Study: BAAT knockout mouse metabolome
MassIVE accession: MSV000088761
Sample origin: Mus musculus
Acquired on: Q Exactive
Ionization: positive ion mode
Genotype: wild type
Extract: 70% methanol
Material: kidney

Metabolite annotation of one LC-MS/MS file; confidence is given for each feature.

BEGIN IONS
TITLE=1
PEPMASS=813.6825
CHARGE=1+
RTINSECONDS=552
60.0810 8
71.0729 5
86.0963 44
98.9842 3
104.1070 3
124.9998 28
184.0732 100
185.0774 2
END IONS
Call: [M+H]+ of SM 42:2;O2, C47H93N2O6P (rule-based lipid annotation). Sum composition; the individual chains are not resolved.
Assigned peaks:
184.0732: C5H15NO4P+
124.9998: C2H6O4P+
86.0963: C5H12N+
60.0810: C3H10N+

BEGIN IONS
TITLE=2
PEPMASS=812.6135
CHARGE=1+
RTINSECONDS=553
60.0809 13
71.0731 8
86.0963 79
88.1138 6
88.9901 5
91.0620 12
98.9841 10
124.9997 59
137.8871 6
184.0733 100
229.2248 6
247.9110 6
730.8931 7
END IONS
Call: PC 38:3, C46H86NO8P, [M+H]+; phosphatidylcholine by its class-specific fragments.
Assigned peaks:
184.0733: C5H15NO4P+
124.9997: C2H6O4P+
98.9841: H4O4P+
86.0963: C5H12N+
60.0809: C3H10N+

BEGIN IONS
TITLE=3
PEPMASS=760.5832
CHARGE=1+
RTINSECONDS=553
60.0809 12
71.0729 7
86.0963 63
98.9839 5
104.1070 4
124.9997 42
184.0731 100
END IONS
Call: Lipid: PC 34:1 (C42H82NO8P, [M+H]+).
Assigned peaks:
184.0731: C5H15NO4P+
124.9997: C2H6O4P+
98.9839: H4O4P+
86.0963: C5H12N+
60.0809: C3H10N+

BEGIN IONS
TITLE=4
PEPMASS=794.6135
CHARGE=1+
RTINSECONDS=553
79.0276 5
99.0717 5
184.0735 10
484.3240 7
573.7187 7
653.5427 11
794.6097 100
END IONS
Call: No annotation.

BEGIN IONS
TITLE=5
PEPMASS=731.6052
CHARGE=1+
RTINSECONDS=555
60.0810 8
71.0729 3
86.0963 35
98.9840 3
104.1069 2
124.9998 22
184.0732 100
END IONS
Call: Fragments are those of a sphingomyelin. Mass fits SM 36:1;O2, C41H83N2O6P, as [M+H]+.
Assigned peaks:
184.0732: C5H15NO4P+
124.9998: C2H6O4P+
86.0963: C5H12N+
60.0810: C3H10N+

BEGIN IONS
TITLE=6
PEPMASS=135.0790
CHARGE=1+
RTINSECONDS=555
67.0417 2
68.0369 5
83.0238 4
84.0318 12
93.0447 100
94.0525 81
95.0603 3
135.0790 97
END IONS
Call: Unassigned.

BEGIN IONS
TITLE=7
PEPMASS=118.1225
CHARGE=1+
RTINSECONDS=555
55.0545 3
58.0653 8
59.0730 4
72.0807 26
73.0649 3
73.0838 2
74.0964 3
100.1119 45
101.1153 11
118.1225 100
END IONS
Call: C6H16NO+; most likely C6H15NO as [M+H]+. No structure assigned.
Assigned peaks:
118.1225: precursor
100.1119: C6H14N+ (loss of H2O)
74.0964: C4H12N+ (loss of C2H4O)
73.0649: C4H9O+ (loss of C2H7N)
72.0807: C4H10N+ (loss of C2H6O)
58.0653: C3H8N+ (loss of C3H8O)
55.0545: C4H7+ (loss of C2H9NO)
Ranked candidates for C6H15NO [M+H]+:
38% N,N-Diethylethanolamine, CCN(CC)CCO
7% 3-(ethylamino)butan-2-ol, CCNC(C)C(C)O
55% other

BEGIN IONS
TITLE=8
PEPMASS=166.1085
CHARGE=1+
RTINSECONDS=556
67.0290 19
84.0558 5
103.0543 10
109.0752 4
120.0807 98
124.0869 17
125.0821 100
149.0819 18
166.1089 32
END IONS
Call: The ion is C7H12N5+.
Assigned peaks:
166.1089: precursor
149.0819: C7H9N4+ (loss of NH3)
125.0821: C5H9N4+ (loss of C2H3N)
124.0869: C6H10N3+ (loss of CH2N2)
84.0558: C3H6N3+ (loss of C4H6N2)
67.0290: C3H3N2+ (loss of C4H9N3)

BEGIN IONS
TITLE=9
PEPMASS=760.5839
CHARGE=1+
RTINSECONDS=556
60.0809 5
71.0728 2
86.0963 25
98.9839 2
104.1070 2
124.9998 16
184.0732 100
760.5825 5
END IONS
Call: Fragments are those of a phosphatidylcholine. Mass fits PC 34:1, C42H82NO8P, as [M+H]+. Only the total of carbons and double bonds is known.
Assigned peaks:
760.5825: precursor
184.0732: C5H15NO4P+
124.9998: C2H6O4P+
86.0963: C5H12N+
60.0809: C3H10N+

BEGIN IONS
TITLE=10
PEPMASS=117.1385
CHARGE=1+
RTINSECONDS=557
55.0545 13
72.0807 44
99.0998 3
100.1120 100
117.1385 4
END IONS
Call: C6H17N2+; most likely C6H16N2 as [M+H]+. No structure assigned. Likely class: Organonitrogen compounds.
Assigned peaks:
117.1385: precursor
100.1120: C6H14N+ (loss of NH3)
72.0807: C4H10N+ (loss of C2H7N)
55.0545: C4H7+ (loss of C2H10N2)

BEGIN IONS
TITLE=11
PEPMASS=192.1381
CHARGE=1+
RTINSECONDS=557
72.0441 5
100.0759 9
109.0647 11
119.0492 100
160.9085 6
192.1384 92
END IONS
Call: The ion is C12H18NO+.
Assigned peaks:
192.1384: precursor
119.0492: C8H7O+ (loss of C4H11N)
109.0647: C7H9O+ (loss of C5H9N)
100.0759: C5H10NO+ (loss of C7H8)
72.0441: C3H6NO+

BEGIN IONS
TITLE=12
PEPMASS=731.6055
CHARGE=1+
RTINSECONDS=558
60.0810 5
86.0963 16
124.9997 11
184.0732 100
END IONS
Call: SM 36:1;O2, C41H83N2O6P, [M+H]+; sphingomyelin by its class-specific fragments.
Assigned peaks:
184.0732: C5H15NO4P+
124.9997: C2H6O4P+
86.0963: C5H12N+
60.0810: C3H10N+

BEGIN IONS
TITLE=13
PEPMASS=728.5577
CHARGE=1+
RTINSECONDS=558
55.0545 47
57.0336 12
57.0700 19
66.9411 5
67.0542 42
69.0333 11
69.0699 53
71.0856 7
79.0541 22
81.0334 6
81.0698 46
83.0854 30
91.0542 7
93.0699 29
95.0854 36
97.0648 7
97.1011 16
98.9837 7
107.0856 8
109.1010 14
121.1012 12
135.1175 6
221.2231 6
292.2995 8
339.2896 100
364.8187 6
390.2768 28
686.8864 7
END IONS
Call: The ion is C41H79NO7P+. Likely class: Glycerophospholipids.
Assigned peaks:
390.2768: C20H41NO4P+
339.2896: C21H39O3+
292.2995: C20H38N+
135.1175: C10H15+
121.1012: C9H13+
109.1010: C8H13+
107.0856: C8H11+
98.9837: H4O4P+
97.1011: C7H13+
97.0648: C6H9O+
95.0854: C7H11+
93.0699: C7H9+
91.0542: C7H7+
83.0854: C6H11+
81.0698: C6H9+
81.0334: C5H5O+
79.0541: C6H7+
71.0856: C5H11+
69.0699: C5H9+
69.0333: C4H5O+
67.0542: C5H7+
57.0700: C4H9+
57.0336: C3H5O+
55.0545: C4H7+

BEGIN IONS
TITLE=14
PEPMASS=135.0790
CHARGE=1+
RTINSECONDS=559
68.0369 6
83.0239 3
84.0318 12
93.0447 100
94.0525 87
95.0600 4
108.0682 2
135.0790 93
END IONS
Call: Unknown.

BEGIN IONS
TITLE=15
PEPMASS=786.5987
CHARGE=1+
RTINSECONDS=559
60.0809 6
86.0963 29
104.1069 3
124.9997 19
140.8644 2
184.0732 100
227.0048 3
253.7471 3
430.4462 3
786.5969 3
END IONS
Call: Fragments are those of a phosphatidylcholine. Mass fits PC 36:2, C44H84NO8P, as [M+H]+. Only the total of carbons and double bonds is known.
Assigned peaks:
786.5969: precursor
184.0732: C5H15NO4P+
124.9997: C2H6O4P+
86.0963: C5H12N+
60.0809: C3H10N+

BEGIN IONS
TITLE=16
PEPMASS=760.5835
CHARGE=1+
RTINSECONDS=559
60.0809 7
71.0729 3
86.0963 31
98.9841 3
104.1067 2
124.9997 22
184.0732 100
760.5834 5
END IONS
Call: [M+H]+ of PC 34:1, C42H82NO8P (rule-based lipid annotation).
Assigned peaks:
760.5834: precursor
184.0732: C5H15NO4P+
124.9997: C2H6O4P+
86.0963: C5H12N+
60.0809: C3H10N+

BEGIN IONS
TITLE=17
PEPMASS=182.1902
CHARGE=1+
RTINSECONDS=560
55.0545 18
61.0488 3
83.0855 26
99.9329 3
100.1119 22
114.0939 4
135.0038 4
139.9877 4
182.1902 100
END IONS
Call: The ion is C12H24N+.
Assigned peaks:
182.1902: precursor
100.1119: C6H14N+ (loss of C6H10)
83.0855: C6H11+ (loss of C6H13N)
55.0545: C4H7+

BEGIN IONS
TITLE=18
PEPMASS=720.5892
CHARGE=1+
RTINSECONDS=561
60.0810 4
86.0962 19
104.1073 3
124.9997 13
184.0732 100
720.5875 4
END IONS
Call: ether phosphatidylcholine; PC O-32:0; C40H82NO7P; [M+H]+. Sum composition; the individual chains are not resolved.
Assigned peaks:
720.5875: precursor
184.0732: C5H15NO4P+
124.9997: C2H6O4P+
86.0962: C5H12N+

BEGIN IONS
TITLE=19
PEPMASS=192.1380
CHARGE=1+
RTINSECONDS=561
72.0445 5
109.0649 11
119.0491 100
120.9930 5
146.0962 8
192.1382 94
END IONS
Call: The ion is C12H18NO+.
Assigned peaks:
192.1382: precursor
146.0962: C10H12N+ (loss of C2H6O)
119.0491: C8H7O+ (loss of C4H11N)
109.0649: C7H9O+ (loss of C5H9N)
72.0445: C3H6NO+

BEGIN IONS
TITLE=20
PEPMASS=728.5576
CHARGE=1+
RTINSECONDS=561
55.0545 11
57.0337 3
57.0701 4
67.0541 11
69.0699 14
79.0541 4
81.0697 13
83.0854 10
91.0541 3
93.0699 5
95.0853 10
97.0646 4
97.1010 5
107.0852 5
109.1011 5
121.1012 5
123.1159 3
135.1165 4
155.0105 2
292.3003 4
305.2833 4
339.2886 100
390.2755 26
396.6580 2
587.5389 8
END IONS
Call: C41H79NO7P+; most likely C41H78NO7P as [M+H]+. No structure assigned.
Assigned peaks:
587.5389: C39H71O3+
390.2755: C20H41NO4P+
339.2886: C21H39O3+
305.2833: C21H37O+
121.1012: C9H13+
109.1011: C8H13+
107.0852: C8H11+
97.1010: C7H13+
95.0853: C7H11+
93.0699: C7H9+
83.0854: C6H11+
81.0697: C6H9+
79.0541: C6H7+
69.0699: C5H9+
67.0541: C5H7+
57.0701: C4H9+
55.0545: C4H7+

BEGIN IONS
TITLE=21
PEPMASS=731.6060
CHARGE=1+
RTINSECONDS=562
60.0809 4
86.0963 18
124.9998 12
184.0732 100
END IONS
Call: Level 3: SM 36:1;O2 | C41H83N2O6P | [M+H]+.
Assigned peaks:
184.0732: C5H15NO4P+
124.9998: C2H6O4P+
86.0963: C5H12N+

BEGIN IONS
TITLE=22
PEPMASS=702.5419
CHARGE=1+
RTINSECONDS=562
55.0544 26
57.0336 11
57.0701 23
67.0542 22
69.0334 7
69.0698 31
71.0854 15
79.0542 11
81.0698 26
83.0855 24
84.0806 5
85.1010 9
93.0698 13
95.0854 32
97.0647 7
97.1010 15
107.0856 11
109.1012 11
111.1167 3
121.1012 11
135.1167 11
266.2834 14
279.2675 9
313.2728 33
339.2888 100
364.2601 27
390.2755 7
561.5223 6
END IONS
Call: Lipid PE O-34:2 (C39H76NO7P, [M+H]+); chains and positions are not fixed.
Assigned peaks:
561.5223: C37H69O3+
390.2755: C20H41NO4P+
364.2601: C18H39NO4P+
339.2888: C21H39O3+
313.2728: C19H37O3+
279.2675: C19H35O+
266.2834: C18H36N+
135.1167: C10H15+
121.1012: C9H13+
109.1012: C8H13+
107.0856: C8H11+
97.1010: C7H13+
97.0647: C6H9O+
95.0854: C7H11+
93.0698: C7H9+
85.1010: C6H13+
84.0806: C5H10N+
83.0855: C6H11+
81.0698: C6H9+
79.0542: C6H7+
71.0854: C5H11+
69.0698: C5H9+
69.0334: C4H5O+
67.0542: C5H7+
57.0701: C4H9+
57.0336: C3H5O+
55.0544: C4H7+
